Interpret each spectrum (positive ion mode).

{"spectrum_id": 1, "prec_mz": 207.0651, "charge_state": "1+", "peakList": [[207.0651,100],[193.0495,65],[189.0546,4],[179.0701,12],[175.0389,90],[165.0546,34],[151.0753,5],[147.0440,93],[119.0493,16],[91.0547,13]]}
The ion is C11H11O4+. Elutes at 97 s.
Fragment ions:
  207.0651 precursor
  193.0495 C10H9O4+ (CH2 lost)
  189.0546 C11H9O3+ (H2O lost)
  179.0701 C10H11O3+ (CO lost)
  175.0389 C10H7O3+ (CH4O lost)
  165.0546 C9H9O3+ (C2H2O lost)
  151.0753 C9H11O2+ (C2O2 lost)
  147.0440 C9H7O2+ (C2H4O2 lost)
  119.0493 C8H7O+ (C3H4O3 lost)
  91.0547 C7H7+

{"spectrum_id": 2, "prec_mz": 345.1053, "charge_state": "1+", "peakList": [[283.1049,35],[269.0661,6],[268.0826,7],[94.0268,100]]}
The ion is C15H18N2NaO6+. Class: Carboxylic acids and derivatives. This ion alone may not settle the call. Elutes at 82 s.
Fragment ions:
  283.1049 C14H16N2NaO3+ (CH2O3 lost)
  268.0826 C12H14NO6+ (C3H4NNa lost)
  94.0268 C3H5NNaO+

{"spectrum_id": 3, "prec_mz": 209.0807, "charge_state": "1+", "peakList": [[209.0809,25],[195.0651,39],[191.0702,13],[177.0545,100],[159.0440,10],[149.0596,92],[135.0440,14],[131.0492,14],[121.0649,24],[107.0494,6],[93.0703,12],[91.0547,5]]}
The ion is C11H13O4+. Elutes at 89 s.
Fragment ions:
  209.0809 precursor
  195.0651 C10H11O4+ (CH2 lost)
  191.0702 C11H11O3+ (H2O lost)
  177.0545 C10H9O3+ (CH4O lost)
  159.0440 C10H7O2+ (CH6O2 lost)
  149.0596 C9H9O2+ (C2H4O2 lost)
  135.0440 C8H7O2+ (C3H6O2 lost)
  131.0492 C9H7O+ (C2H6O3 lost)
  121.0649 C8H9O+ (C3H4O3 lost)
  107.0494 C7H7O+
  93.0703 C7H9+
  91.0547 C7H7+

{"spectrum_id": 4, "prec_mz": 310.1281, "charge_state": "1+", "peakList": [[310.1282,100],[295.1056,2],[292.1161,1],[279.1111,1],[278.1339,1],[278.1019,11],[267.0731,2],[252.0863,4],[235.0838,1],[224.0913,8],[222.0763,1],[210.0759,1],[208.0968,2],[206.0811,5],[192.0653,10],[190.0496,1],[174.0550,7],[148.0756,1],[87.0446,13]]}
Likely formula C15H19NO6 ([M+H]+, ion C15H20NO6+). Elutes at 110 s.
Fragment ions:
  310.1282 precursor
  295.1056 C14H17NO6+•
  278.1019 C14H16NO5+ (CH4O lost)
  252.0863 C12H14NO5+ (C3H6O lost)
  235.0838 C12H13NO4+•
  224.0913 C11H14NO4+ (C4H6O2 lost)
  222.0763 C11H12NO4+ (C4H8O2 lost)
  210.0759 C10H12NO4+
  208.0968 C11H14NO3+
  206.0811 C11H12NO3+
  192.0653 C10H10NO3+
  190.0496 C10H8NO3+
  174.0550 C10H8NO2+
  148.0756 C9H10NO+
  87.0446 C4H7O2+

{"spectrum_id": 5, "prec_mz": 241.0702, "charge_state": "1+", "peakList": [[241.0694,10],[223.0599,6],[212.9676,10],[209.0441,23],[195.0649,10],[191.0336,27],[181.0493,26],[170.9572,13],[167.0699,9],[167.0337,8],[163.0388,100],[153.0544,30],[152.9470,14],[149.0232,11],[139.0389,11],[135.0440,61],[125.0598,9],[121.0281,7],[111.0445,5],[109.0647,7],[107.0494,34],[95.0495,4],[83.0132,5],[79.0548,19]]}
Likely formula C11H12O6 ([M+H]+, ion C11H13O6+). Elutes at 88 s.
Fragment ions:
  241.0694 precursor
  223.0599 C11H11O5+ (H2O lost)
  209.0441 C10H9O5+ (CH4O lost)
  195.0649 C10H11O4+ (CH2O2 lost)
  191.0336 C10H7O4+ (CH6O2 lost)
  181.0493 C9H9O4+ (C2H4O2 lost)
  167.0699 C9H11O3+ (C2H2O3 lost)
  167.0337 C8H7O4+ (C3H6O2 lost)
  163.0388 C9H7O3+ (C2H6O3 lost)
  153.0544 C8H9O3+ (C3H4O3 lost)
  149.0232 C8H5O3+ (C3H8O3 lost)
  139.0389 C7H7O3+
  135.0440 C8H7O2+
  125.0598 C7H9O2+
  121.0281 C7H5O2+
  111.0445 C6H7O2+
  109.0647 C7H9O+
  107.0494 C7H7O+
  95.0495 C6H7O+
  83.0132 C4H3O2+
  79.0548 C6H7+

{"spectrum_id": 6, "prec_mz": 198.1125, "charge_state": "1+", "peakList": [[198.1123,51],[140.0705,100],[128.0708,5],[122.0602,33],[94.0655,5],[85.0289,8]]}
The ion is C10H16NO3+. Elutes at 112 s.
Fragment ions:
  198.1123 precursor
  140.0705 C7H10NO2+ (C3H6O lost)
  128.0708 C6H10NO2+ (C4H6O lost)
  122.0602 C7H8NO+ (C3H8O2 lost)
  94.0655 C6H8N+
  85.0289 C4H5O2+

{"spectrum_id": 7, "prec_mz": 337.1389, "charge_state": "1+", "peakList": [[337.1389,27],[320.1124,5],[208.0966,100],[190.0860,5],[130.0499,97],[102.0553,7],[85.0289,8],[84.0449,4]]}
Ion formula probably C16H21N2O6+. Class: Carboxylic acids and derivatives. Elutes at 77 s.
Fragment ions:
  337.1389 precursor
  320.1124 C16H18NO6+ (NH3 lost)
  208.0966 C11H14NO3+
  190.0860 C11H12NO2+
  130.0499 C5H8NO3+
  102.0553 C4H8NO2+
  85.0289 C4H5O2+
  84.0449 C4H6NO+

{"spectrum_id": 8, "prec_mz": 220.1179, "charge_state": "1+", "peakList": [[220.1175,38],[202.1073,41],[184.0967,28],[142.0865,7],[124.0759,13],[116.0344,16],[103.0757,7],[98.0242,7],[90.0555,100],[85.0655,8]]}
Putatively pantothenic acid (C9H17NO5, [M+H]+): CC(C)(CO)C(O)C(=O)NCCC(=O)O. Elutes at 94 s.
Fragment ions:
  220.1175 precursor
  202.1073 C9H16NO4+ (H2O lost)
  184.0967 C9H14NO3+ (2 H2O lost)
  142.0865 C7H12NO2+ (C2H6O3 lost)
  124.0759 C7H10NO+ (C2H8O4 lost)
  116.0344 C4H6NO3+
  103.0757 C5H11O2+
  98.0242 C4H4NO2+
  90.0555 C3H8NO2+
  85.0655 C5H9O+

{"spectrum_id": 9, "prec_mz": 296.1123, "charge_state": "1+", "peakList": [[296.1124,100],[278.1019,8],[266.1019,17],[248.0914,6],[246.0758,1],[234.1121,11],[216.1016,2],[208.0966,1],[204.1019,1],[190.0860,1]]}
Likely formula C14H17NO6 ([M+H]+, ion C14H18NO6+). Elutes at 89 s.
Fragment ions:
  296.1124 precursor
  278.1019 C14H16NO5+ (H2O lost)
  266.1019 C13H16NO5+ (CH2O lost)
  248.0914 C13H14NO4+ (CH4O2 lost)
  246.0758 C13H12NO4+ (CH6O2 lost)
  234.1121 C13H16NO3+ (CH2O3 lost)
  216.1016 C13H14NO2+ (CH4O4 lost)
  208.0966 C11H14NO3+ (C3H4O3 lost)
  204.1019 C12H14NO2+ (C2H4O4 lost)
  190.0860 C11H12NO2+

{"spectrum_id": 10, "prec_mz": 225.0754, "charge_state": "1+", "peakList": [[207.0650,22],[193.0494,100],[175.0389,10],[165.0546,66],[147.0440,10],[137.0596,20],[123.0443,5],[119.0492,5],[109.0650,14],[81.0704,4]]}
The ion is C11H13O5+. Elutes at 101 s.
Fragment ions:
  207.0650 C11H11O4+ (H2O lost)
  193.0494 C10H9O4+ (CH4O lost)
  175.0389 C10H7O3+ (CH6O2 lost)
  165.0546 C9H9O3+ (C2H4O2 lost)
  147.0440 C9H7O2+ (C2H6O3 lost)
  137.0596 C8H9O2+ (C3H4O3 lost)
  123.0443 C7H7O2+
  119.0492 C8H7O+
  109.0650 C7H9O+
  81.0704 C6H9+

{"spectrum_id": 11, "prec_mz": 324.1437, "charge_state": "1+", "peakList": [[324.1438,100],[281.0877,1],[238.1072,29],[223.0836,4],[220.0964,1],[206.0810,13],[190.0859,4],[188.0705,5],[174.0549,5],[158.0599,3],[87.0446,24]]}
Ion formula probably C16H22NO6+. Elutes at 118 s.
Fragment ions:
  324.1438 precursor
  238.1072 C12H16NO4+ (C4H6O2 lost)
  223.0836 C11H13NO4+•
  220.0964 C12H14NO3+
  206.0810 C11H12NO3+
  190.0859 C11H12NO2+
  188.0705 C11H10NO2+
  174.0549 C10H8NO2+
  158.0599 C10H8NO+
  87.0446 C4H7O2+

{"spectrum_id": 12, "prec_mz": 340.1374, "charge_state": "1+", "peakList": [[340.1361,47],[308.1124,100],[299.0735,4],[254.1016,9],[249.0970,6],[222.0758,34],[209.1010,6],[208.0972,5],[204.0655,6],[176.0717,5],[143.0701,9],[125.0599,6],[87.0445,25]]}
The ion is C16H22NO7+. Elutes at 77 s.
Fragment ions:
  340.1361 precursor
  308.1124 C15H18NO6+ (CH4O lost)
  249.0970 C10H17O7+ (C6H5N lost)
  222.0758 C11H12NO4+
  208.0972 C11H14NO3+
  204.0655 C11H10NO3+
  176.0717 C10H10NO2+
  143.0701 C7H11O3+
  125.0599 C7H9O2+
  87.0445 C4H7O2+

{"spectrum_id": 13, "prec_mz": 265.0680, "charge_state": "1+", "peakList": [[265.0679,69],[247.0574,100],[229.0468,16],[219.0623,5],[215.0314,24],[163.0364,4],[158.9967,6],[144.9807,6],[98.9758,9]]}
Likely formula C11H14O6 ([M+Na]+, ion C11H14NaO6+). Elutes at 97 s.
Fragment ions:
  265.0679 precursor
  247.0574 C11H12NaO5+ (H2O lost)
  219.0623 C10H12NaO4+ (CH2O2 lost)
  163.0364 C7H8NaO3+
Structure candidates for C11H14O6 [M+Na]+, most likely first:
  COC(=O)C1=COC(O)C2C(C)=CC(O)C12O: 0.11
  COC(=O)C1=COC(O)C2C1C=CC2(O)CO: 0.06
  COC(=O)C1=COC(O)=C2C(C)(O)CCC12O: 0.04
  COC(=O)C1=COC(O)C2C(CO)=CCC12O (in silico): 0.04
  other: 0.75

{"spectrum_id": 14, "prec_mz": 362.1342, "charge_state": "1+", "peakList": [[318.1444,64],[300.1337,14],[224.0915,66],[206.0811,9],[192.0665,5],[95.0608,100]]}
Formula C17H19N3O6 ([M+H]+), rings plus double bonds: 10. No structure assigned. Elutes at 104 s.
Fragment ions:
  318.1444 C16H20N3O4+ (CO2 lost)
  224.0915 C11H14NO4+
  206.0811 C11H12NO3+
  192.0665 C10H10NO3+
  95.0608 C5H7N2+

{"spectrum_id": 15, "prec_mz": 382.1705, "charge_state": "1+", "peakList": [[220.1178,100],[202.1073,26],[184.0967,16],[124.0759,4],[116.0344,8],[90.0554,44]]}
The ion is C15H28NO10+. Class: Fatty Acyls. Elutes at 106 s.
Fragment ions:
  220.1178 C9H18NO5+
  202.1073 C9H16NO4+
  184.0967 C9H14NO3+
  124.0759 C7H10NO+
  116.0344 C4H6NO3+
  90.0554 C3H8NO2+

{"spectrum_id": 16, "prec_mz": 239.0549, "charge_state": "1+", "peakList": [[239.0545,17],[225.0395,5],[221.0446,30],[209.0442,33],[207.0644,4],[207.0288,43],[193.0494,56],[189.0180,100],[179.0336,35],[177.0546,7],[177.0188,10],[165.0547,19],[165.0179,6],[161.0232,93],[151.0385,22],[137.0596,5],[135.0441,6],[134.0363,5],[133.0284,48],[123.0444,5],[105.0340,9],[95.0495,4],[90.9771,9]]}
Likely formula C11H10O6 ([M+H]+, ion C11H11O6+). Elutes at 112 s.
Fragment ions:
  239.0545 precursor
  225.0395 C10H9O6+ (CH2 lost)
  221.0446 C11H9O5+ (H2O lost)
  209.0442 C10H9O5+ (CH2O lost)
  207.0288 C10H7O5+ (CH4O lost)
  193.0494 C10H9O4+ (CH2O2 lost)
  179.0336 C9H7O4+ (C2H4O2 lost)
  177.0546 C10H9O3+ (CH2O3 lost)
  177.0188 C9H5O4+ (C2H6O2 lost)
  165.0547 C9H9O3+ (C2H2O3 lost)
  165.0179 C8H5O4+ (C3H6O2 lost)
  161.0232 C9H5O3+ (C2H6O3 lost)
  151.0385 C8H7O3+ (C3H4O3 lost)
  137.0596 C8H9O2+
  135.0441 C8H7O2+
  133.0284 C8H5O2+
  123.0444 C7H7O2+
  105.0340 C7H5O+
  95.0495 C6H7O+
Structure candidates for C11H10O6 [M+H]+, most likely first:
  COC(=O)C1=CC2OC(=O)C1C1CC(=O)OC21: 0.06
  COC(=O)C1=CC2C(=O)OC1C1OC(=O)CC21: 0.05
  COC1OC(C(=O)O)CC2=C1C(=O)C=CC2=O: 0.04
  COC(=O)C1CC2=C(C(=O)C=CC2=O)C(O)O1: 0.04
  other: 0.81

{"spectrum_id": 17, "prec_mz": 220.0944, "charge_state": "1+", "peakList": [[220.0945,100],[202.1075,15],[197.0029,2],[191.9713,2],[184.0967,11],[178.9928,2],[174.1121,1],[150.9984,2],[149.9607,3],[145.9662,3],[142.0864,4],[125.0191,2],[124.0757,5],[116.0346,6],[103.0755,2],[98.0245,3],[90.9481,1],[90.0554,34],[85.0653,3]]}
The ion is C10H15NNaO3+. This ion alone may not settle the call. Elutes at 107 s.
Fragment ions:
  220.0945 precursor
  184.0967 C9H14NO3+ (CHNa lost)
  142.0864 C7H12NO2+ (C3H3NaO lost)
  124.0757 C7H10NO+ (C3H5NaO2 lost)
  116.0346 C4H6NO3+
  103.0755 C5H11O2+
  98.0245 C4H4NO2+
  90.0554 C3H8NO2+
  85.0653 C5H9O+

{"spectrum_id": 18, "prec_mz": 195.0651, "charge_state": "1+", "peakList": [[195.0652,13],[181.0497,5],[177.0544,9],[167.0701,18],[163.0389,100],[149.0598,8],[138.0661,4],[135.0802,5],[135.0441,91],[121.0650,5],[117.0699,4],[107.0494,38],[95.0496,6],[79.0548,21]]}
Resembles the [M+H-H2O]+ spectrum of Vanylglycol (COc1cc(C(O)CO)ccc1O, m/z 167.0703); the precursor differs by +CO. 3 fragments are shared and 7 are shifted. Ion formula C10H11O4+. The formula is firmer than the structure. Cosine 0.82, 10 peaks. Elutes at 89 s.
Fragment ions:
  195.0652 precursor
  181.0497 C9H9O4+ (CH2 lost)
  177.0544 C10H9O3+ (H2O lost)
  167.0701 C9H11O3+ (CO lost)
  163.0389 C9H7O3+ (CH4O lost)
  149.0598 C9H9O2+ (CH2O2 lost)
  135.0441 C8H7O2+ (C2H4O2 lost)
  121.0650 C8H9O+ (C2H2O3 lost)
  107.0494 C7H7O+ (C3H4O3 lost)
  95.0496 C6H7O+
  79.0548 C6H7+

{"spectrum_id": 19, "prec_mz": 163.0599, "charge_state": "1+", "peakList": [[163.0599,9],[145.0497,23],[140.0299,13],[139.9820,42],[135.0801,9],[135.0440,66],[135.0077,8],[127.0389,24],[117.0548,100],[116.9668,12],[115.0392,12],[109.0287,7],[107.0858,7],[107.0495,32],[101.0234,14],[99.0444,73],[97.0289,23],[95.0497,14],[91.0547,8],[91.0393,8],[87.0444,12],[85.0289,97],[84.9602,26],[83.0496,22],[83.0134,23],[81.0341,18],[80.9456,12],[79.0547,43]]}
The ion is C6H11O5+. Elutes at 83 s.
Fragment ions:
  163.0599 precursor
  145.0497 C6H9O4+ (H2O lost)
  127.0389 C6H7O3+ (2 H2O lost)
  117.0548 C5H9O3+ (CH2O2 lost)
  115.0392 C5H7O3+ (CH4O2 lost)
  109.0287 C6H5O2+ (3 H2O lost)
  101.0234 C4H5O3+ (C2H6O2 lost)
  99.0444 C5H7O2+ (CH2O2 + H2O lost)
  97.0289 C5H5O2+ (CH6O3 lost)
  91.0393 C3H7O3+ (C3H4O2 lost)
  87.0444 C4H7O2+ (C2H4O3 lost)
  85.0289 C4H5O2+ (C2H6O3 lost)
  83.0496 C5H7O+ (CH4O4 lost)
  83.0134 C4H3O2+ (C2H8O3 lost)
  81.0341 C5H5O+ (CH6O4 lost)

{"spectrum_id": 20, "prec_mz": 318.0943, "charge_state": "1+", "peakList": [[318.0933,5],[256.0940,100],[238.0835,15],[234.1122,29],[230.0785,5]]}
The ion is C14H17NNaO6+. This ion alone may not settle the call. Elutes at 87 s.
Fragment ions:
  318.0933 precursor
  256.0940 C13H15NNaO3+ (CH2O3 lost)
  238.0835 C13H13NNaO2+ (CH4O4 lost)
  234.1122 C13H16NO3+ (CHNaO3 lost)
  230.0785 C11H13NNaO3+ (C3H4O3 lost)

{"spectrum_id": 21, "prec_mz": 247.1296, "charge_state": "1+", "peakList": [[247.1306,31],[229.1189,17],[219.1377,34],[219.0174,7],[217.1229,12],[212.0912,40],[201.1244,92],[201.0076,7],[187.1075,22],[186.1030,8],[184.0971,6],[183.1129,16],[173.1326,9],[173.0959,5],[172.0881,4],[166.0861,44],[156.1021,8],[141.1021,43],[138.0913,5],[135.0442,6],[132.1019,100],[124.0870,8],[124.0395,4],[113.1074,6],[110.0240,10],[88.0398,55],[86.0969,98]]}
Formula C10H18N2O5, ion [M+H]+. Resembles aspartylleucine (C(C(C)C)C(NC(=O)C(N)CC(=O)O)C(=O)O) but not peak for peak; possibly an isomer. (Carboxylic acids and derivatives). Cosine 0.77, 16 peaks. Elutes at 78 s.
Fragment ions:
  247.1306 precursor
  229.1189 C10H17N2O4+ (H2O lost)
  201.1244 C9H17N2O3+ (CH2O2 lost)
  187.1075 C8H15N2O3+ (C2H4O2 lost)
  184.0971 C9H14NO3+ (CH5NO2 lost)
  183.1129 C9H15N2O2+ (CH2O2 + H2O lost)
  166.0861 C9H12NO2+ (CH7NO3 lost)
  156.1021 C8H14NO2+ (C2H5NO3 lost)
  141.1021 C7H13N2O+
  132.1019 C6H14NO2+
  124.0395 C6H6NO2+
  113.1074 C6H13N2+
  110.0240 C5H4NO2+
  88.0398 C3H6NO2+
  86.0969 C5H12N+

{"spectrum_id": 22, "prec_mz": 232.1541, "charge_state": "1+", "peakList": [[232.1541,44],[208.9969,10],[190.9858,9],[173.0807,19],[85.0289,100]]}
Level 3: CAR 4:0 | C11H21NO4 | [M+H]+. The spectrum gives chain length, not branching or attachment site. Elutes at 69 s.
Fragment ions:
  232.1541 precursor
  173.0807 C8H13O4+ (C3H9N lost)
  85.0289 C4H5O2+

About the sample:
Species: Stachytarpheta cayennensis
MS platform: Q Exactive
Method: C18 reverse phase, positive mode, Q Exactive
Material: plant
Latitude and longitude as deposited: 21.64 N, 158.05 W
Extract: methanol-water (4:1)
Project: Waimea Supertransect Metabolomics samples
